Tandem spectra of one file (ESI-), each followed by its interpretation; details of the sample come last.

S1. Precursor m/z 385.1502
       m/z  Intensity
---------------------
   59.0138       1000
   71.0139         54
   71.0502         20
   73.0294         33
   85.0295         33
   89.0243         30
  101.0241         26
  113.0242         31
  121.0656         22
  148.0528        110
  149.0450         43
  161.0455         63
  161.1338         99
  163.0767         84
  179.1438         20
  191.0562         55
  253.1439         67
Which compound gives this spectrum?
The ion is C18H25O9-. Confidence 0.98. CE 27.5.
Peaks: 191.0562 = C7H11O6-; 163.0767 = C10H11O2-; 161.1338 = C12H17-; 161.0455 = C6H9O5-; 148.0528 = C9H8O2-•; 71.0139 = C3H3O2-; 59.0138 = C2H3O2-

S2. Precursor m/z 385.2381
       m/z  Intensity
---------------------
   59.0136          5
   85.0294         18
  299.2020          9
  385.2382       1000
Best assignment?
The ion is C24H33O4-. Confidence 0.99. CE 27.5.
Peaks: 385.2382 = precursor; 299.2020 = C20H27O2- loss of C4H6O2; 85.0294 = C4H5O2-; 59.0136 = C2H3O2-

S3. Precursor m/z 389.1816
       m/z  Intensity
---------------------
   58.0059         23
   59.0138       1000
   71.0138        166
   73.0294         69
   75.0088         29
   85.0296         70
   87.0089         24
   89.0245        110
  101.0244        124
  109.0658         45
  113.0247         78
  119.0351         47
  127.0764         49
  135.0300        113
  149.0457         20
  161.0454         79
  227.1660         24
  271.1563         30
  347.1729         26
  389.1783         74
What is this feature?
Ion C18H29O9-, likely [M-H]- of C18H30O9; structure open. Confidence 0.97. CE 27.5.
Peaks: 389.1783 = precursor; 161.0454 = C6H9O5-; 135.0300 = C4H7O5-; 127.0764 = C7H11O2-; 119.0351 = C4H7O4-; 113.0247 = C5H5O3-; 109.0658 = C7H9O-; 101.0244 = C4H5O3-; 89.0245 = C3H5O3-; 85.0296 = C4H5O2-; 73.0294 = C3H5O2-; 71.0138 = C3H3O2-; 59.0138 = C2H3O2-

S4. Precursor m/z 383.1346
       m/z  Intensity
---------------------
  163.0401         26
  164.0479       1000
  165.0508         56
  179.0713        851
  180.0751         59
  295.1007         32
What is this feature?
Ion C18H23O9-, likely [M-H]- of C18H24O9; structure open. Confidence 0.97. CE 27.5.
Peaks: 179.0713 = C10H11O3-; 164.0479 = C9H8O3-•

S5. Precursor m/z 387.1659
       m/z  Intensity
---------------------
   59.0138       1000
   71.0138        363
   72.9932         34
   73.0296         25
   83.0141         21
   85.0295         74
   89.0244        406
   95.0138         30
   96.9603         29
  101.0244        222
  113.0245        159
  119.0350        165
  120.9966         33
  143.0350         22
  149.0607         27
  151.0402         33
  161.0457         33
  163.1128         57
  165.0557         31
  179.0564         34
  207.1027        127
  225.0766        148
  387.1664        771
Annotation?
Ion C18H27O9-, likely [M-H]- of C18H28O9; structure open. Confidence 0.97. CE 27.5.
Candidates for C18H28O9 [M-H]-, with the chance of each: 12:4+3O fatty acyl hexoside, O=C(O)CC1CCC(=O)C1CC=CCCOC1OC(CO)C(O)C(O)C1O (30%); CC=CC(CC1C(=O)CCC1CC(=O)O)OC1OC(CO)C(O)C(O)C1O (7%); beta-Glucopyranosyl-11-hydroxyjasmonic acid, CC(C=CCC1C(=O)CCC1CC(=O)O)OC1OC(CO)C(O)C(O)C1O (5%); O=C(O)CC1CCC(=O)C1CC=CCCOC1C(CO)OC(O)C(O)C1O (4%); CCC=CCC1C(=O)CC(OC2OC(CO)C(O)C(O)C2O)C1CC(=O)O (4%); none of these (50%)
Peaks: 387.1664 = precursor; 225.0766 = C11H13O5-; 207.1027 = C12H15O3-; 163.1128 = C11H15O-; 119.0350 = C4H7O4-; 113.0245 = C5H5O3-; 101.0244 = C4H5O3-; 89.0244 = C3H5O3-; 85.0295 = C4H5O2-; 71.0138 = C3H3O2-; 59.0138 = C2H3O2-

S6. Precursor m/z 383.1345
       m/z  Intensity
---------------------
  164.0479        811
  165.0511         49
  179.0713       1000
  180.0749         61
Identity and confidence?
Ion C18H23O9-, likely [M-H]- of C18H24O9; structure open. Confidence 0.97. CE 27.5.
Peaks: 179.0713 = C10H11O3-; 164.0479 = C9H8O3-•

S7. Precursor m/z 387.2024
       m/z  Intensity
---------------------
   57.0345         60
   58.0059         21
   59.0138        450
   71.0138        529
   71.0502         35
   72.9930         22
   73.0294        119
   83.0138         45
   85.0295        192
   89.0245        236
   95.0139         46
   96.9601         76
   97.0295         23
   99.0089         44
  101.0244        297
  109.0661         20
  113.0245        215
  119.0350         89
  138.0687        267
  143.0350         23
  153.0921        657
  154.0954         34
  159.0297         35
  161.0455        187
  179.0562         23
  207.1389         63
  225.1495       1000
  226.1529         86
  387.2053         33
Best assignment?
Ion C19H31O8-, likely [M-H]- of C19H32O8; structure open. Confidence 0.99. CE 27.5.
Peaks: 387.2053 = precursor; 225.1495 = C13H21O3-; 207.1389 = C13H19O2-; 161.0455 = C6H9O5-; 153.0921 = C9H13O2-; 138.0687 = C8H10O2-•; 119.0350 = C4H7O4-; 113.0245 = C5H5O3-; 101.0244 = C4H5O3-; 99.0089 = C4H3O3-; 95.0139 = C5H3O2-; 89.0245 = C3H5O3-; 85.0295 = C4H5O2-; 83.0138 = C4H3O2-; 73.0294 = C3H5O2-; 71.0138 = C3H3O2-; 59.0138 = C2H3O2-; 57.0345 = C3H5O-

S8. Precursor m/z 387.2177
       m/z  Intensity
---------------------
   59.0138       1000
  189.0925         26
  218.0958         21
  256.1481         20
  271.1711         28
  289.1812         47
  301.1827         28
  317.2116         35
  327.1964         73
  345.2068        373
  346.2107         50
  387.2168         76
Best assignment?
Ion C23H31O5-, likely [M-H]- of C23H32O5; structure open. Confidence 0.92. CE 27.5.
Candidates for C23H32O5 [M-H]-, with the chance of each: CC(=O)OCC(=O)C1CCC2C3CCC4=CC(=O)CCC4(C)C3C(O)CC12C (33%); CC(=O)OCC(=O)C1CCC2C3CCC45OC4C(=O)CCC5(C)C3CCC12C (10%); CC(=O)OCC1(O)OCC23CCC4C(CCC5=CC(=O)CCC54C)C2CCC13 (5%); none of these (52%)
Peaks: 387.2168 = precursor; 289.1812 = C18H25O3- loss of C5H6O2; 59.0138 = C2H3O2-

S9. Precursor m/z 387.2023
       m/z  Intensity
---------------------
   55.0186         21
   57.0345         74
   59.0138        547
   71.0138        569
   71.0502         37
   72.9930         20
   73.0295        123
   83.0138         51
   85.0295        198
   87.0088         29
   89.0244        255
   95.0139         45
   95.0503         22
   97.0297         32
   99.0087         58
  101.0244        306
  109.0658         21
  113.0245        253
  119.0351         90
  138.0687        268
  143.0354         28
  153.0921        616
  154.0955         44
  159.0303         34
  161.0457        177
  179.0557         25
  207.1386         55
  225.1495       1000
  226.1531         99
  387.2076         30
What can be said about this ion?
Ion C19H31O8-, likely [M-H]- of C19H32O8; structure open. Confidence 0.99. CE 27.5.
Peaks: 387.2076 = precursor; 225.1495 = C13H21O3-; 161.0457 = C6H9O5-; 153.0921 = C9H13O2-; 138.0687 = C8H10O2-•; 119.0351 = C4H7O4-; 113.0245 = C5H5O3-; 101.0244 = C4H5O3-; 99.0087 = C4H3O3-; 95.0139 = C5H3O2-; 89.0244 = C3H5O3-; 85.0295 = C4H5O2-; 83.0138 = C4H3O2-; 73.0295 = C3H5O2-; 71.0138 = C3H3O2-; 59.0138 = C2H3O2-; 57.0345 = C3H5O-

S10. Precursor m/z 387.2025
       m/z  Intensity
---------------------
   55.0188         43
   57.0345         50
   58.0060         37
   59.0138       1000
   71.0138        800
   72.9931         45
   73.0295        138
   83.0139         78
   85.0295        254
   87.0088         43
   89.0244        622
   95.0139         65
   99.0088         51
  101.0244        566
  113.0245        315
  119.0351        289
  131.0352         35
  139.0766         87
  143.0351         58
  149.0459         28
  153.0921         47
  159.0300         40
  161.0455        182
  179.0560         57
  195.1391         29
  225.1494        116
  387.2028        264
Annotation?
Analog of 2-(6-hydroxy-2,6-dimethylocta-2,7-dienoxy)-6-(hydroxymethyl)oxane-3,4,5-triol (C=CC(C)(O)CCC=C(C)COC1OC(CO)C(O)C(O)C1O); mass difference +56.0262, +C3H4O. (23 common, 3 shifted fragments) So [M-H]- of C19H32O8. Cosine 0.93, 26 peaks. CE 27.5.
Peaks: 387.2028 = precursor; 225.1494 = C13H21O3-; 161.0455 = C6H9O5-; 159.0300 = C6H7O5-; 143.0351 = C6H7O4-; 139.0766 = C8H11O2-; 131.0352 = C5H7O4-; 119.0351 = C4H7O4-; 113.0245 = C5H5O3-; 101.0244 = C4H5O3-; 99.0088 = C4H3O3-; 95.0139 = C5H3O2-; 89.0244 = C3H5O3-; 87.0088 = C3H3O3-; 85.0295 = C4H5O2-; 83.0139 = C4H3O2-; 73.0295 = C3H5O2-; 72.9931 = C2HO3-; 71.0138 = C3H3O2-; 59.0138 = C2H3O2-; 57.0345 = C3H5O-; 55.0188 = C3H3O-

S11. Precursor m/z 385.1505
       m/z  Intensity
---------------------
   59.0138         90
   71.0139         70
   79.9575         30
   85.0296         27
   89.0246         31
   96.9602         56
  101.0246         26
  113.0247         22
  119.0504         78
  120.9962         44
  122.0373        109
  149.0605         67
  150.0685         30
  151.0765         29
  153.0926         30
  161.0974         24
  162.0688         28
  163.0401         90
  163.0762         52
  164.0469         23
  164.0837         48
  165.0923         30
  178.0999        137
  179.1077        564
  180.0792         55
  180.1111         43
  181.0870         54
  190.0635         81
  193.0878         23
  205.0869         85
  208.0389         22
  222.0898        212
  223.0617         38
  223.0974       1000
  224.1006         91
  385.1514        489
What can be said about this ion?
Ion C18H25O9-, likely [M-H]- of C18H26O9; structure open. Confidence 0.99. CE 27.5.
Peaks: 385.1514 = precursor; 223.0974 = C12H15O4-; 222.0898 = C12H14O4-•; 205.0869 = C12H13O3-; 181.0870 = C10H13O3-; 179.1077 = C11H15O2-; 178.0999 = C11H14O2-•; 163.0762 = C10H11O2-; 163.0401 = C9H7O3-; 149.0605 = C9H9O2-; 122.0373 = C7H6O2-•; 119.0504 = C8H7O-; 71.0139 = C3H3O2-; 59.0138 = C2H3O2-

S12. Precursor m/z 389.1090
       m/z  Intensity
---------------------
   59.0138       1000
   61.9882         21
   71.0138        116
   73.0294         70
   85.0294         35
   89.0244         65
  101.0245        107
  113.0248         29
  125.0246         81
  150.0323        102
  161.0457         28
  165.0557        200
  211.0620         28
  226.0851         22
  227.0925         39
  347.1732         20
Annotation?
Ion C16H21O11-, likely [M-H]- of C16H22O11; structure open. Confidence 0.72. CE 27.5.
Candidates for C16H22O11 [M-H]-, with the chance of each: Beta-glucose pentaacetic acid, CC(=O)OCC1OC(OC(C)=O)C(OC(C)=O)C(OC(C)=O)C1OC(C)=O (10%); none of these (90%)
Peaks: 165.0557 = C9H9O3-; 150.0323 = C8H6O3-•; 125.0246 = C6H5O3-; 101.0245 = C4H5O3-; 89.0244 = C3H5O3-; 73.0294 = C3H5O2-; 71.0138 = C3H3O2-; 59.0138 = C2H3O2-

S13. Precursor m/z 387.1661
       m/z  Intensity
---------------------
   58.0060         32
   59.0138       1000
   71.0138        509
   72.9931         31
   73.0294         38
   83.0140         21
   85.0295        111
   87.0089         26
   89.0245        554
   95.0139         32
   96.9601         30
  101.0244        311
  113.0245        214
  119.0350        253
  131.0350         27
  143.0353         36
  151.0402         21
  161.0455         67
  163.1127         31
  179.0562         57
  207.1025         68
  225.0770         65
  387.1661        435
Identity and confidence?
Ion C18H27O9-, likely [M-H]- of C18H28O9; structure open. Confidence 0.97. CE 27.5.
Candidates for C18H28O9 [M-H]-, with the chance of each: 12:4+3O fatty acyl hexoside, O=C(O)CC1CCC(=O)C1CC=CCCOC1OC(CO)C(O)C(O)C1O (30%); CC=CC(CC1C(=O)CCC1CC(=O)O)OC1OC(CO)C(O)C(O)C1O (7%); beta-Glucopyranosyl-11-hydroxyjasmonic acid, CC(C=CCC1C(=O)CCC1CC(=O)O)OC1OC(CO)C(O)C(O)C1O (5%); O=C(O)CC1CCC(=O)C1CC=CCCOC1C(CO)OC(O)C(O)C1O (4%); CCC=CCC1C(=O)CC(OC2OC(CO)C(O)C(O)C2O)C1CC(=O)O (4%); none of these (50%)
Peaks: 387.1661 = precursor; 225.0770 = C11H13O5-; 207.1025 = C12H15O3-; 179.0562 = C6H11O6-; 161.0455 = C6H9O5-; 119.0350 = C4H7O4-; 113.0245 = C5H5O3-; 101.0244 = C4H5O3-; 89.0245 = C3H5O3-; 85.0295 = C4H5O2-; 71.0138 = C3H3O2-; 59.0138 = C2H3O2-

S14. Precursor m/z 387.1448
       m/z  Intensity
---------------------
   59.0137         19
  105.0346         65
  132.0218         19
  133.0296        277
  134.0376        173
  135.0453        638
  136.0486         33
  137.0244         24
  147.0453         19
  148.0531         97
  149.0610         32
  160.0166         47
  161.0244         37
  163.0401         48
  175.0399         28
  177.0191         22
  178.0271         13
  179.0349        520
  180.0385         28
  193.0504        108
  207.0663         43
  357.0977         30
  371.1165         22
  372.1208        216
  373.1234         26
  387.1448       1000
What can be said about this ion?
Ion C21H23O7-, likely [M-H]- of C21H24O7; structure open. Confidence 1.00. CE 27.5.
Peaks: 387.1448 = precursor; 207.0663 = C11H11O4-; 193.0504 = C10H9O4-; 179.0349 = C9H7O4-; 175.0399 = C10H7O3-; 163.0401 = C9H7O3-; 161.0244 = C9H5O3-; 149.0610 = C9H9O2-; 148.0531 = C9H8O2-•; 135.0453 = C8H7O2-; 134.0376 = C8H6O2-•; 133.0296 = C8H5O2-; 105.0346 = C7H5O-

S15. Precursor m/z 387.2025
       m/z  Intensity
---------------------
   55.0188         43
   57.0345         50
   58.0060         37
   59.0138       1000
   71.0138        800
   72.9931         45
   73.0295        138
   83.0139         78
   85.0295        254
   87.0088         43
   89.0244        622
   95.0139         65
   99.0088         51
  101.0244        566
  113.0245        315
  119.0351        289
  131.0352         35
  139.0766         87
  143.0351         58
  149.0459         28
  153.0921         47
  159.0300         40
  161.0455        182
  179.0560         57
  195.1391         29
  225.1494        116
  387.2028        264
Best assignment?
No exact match. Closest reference: 2-(6-hydroxy-2,6-dimethylocta-2,7-dienoxy)-6-(hydroxymethyl)oxane-3,4,5-triol, C=CC(C)(O)CCC=C(C)COC1OC(CO)C(O)C(O)C1O ([M-H]- 331.1762), shifted by +56.0262 (+C3H4O). (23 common, 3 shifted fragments) So [M-H]- of C19H32O8. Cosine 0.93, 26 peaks. CE 27.5.
Peaks: 387.2028 = precursor; 225.1494 = C13H21O3-; 161.0455 = C6H9O5-; 159.0300 = C6H7O5-; 143.0351 = C6H7O4-; 139.0766 = C8H11O2-; 131.0352 = C5H7O4-; 119.0351 = C4H7O4-; 113.0245 = C5H5O3-; 101.0244 = C4H5O3-; 99.0088 = C4H3O3-; 95.0139 = C5H3O2-; 89.0244 = C3H5O3-; 87.0088 = C3H3O3-; 85.0295 = C4H5O2-; 83.0139 = C4H3O2-; 73.0295 = C3H5O2-; 72.9931 = C2HO3-; 71.0138 = C3H3O2-; 59.0138 = C2H3O2-; 57.0345 = C3H5O-; 55.0188 = C3H3O-

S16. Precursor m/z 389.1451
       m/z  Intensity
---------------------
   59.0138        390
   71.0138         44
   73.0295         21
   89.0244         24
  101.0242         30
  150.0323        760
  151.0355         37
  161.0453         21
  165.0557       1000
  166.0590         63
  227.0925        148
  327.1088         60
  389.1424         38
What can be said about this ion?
Ion C17H25O10-, likely [M-H]- of C17H26O10; structure open. Confidence 0.99. CE 27.5.
Peaks: 389.1424 = precursor; 327.1088 = C15H19O8- loss of C2H6O2; 227.0925 = C11H15O5-; 165.0557 = C9H9O3-; 150.0323 = C8H6O3-•; 71.0138 = C3H3O2-; 59.0138 = C2H3O2-

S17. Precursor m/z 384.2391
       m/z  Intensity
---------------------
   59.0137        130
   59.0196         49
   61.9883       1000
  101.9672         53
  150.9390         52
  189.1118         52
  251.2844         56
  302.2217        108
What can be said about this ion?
The ion is C20H34NO6-. Confidence 1.00. CE 27.5.
Peaks: 59.0137 = C2H3O2-

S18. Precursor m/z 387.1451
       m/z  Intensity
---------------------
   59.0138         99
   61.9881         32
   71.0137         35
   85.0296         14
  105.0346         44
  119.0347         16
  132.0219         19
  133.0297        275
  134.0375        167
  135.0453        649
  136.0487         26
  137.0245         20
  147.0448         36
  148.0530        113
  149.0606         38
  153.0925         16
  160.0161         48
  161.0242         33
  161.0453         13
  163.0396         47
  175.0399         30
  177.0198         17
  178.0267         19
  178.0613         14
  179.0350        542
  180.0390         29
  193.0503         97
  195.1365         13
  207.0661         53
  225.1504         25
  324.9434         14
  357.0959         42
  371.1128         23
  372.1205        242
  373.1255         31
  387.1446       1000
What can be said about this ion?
Ion C21H23O7-, likely [M-H]- of C21H24O7; structure open. Confidence 1.00. CE 27.5.
Peaks: 387.1446 = precursor; 207.0661 = C11H11O4-; 193.0503 = C10H9O4-; 179.0350 = C9H7O4-; 175.0399 = C10H7O3-; 161.0242 = C9H5O3-; 149.0606 = C9H9O2-; 148.0530 = C9H8O2-•; 147.0448 = C9H7O2-; 135.0453 = C8H7O2-; 134.0375 = C8H6O2-•; 133.0297 = C8H5O2-; 105.0346 = C7H5O-; 71.0137 = C3H3O2-; 59.0138 = C2H3O2-

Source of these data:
Species named by the depositors: Helianthus annuus
MS platform: Q Exactive
Dataset: Reference metabolome of Helianthus annuus, several tissues, redundant spectra removed
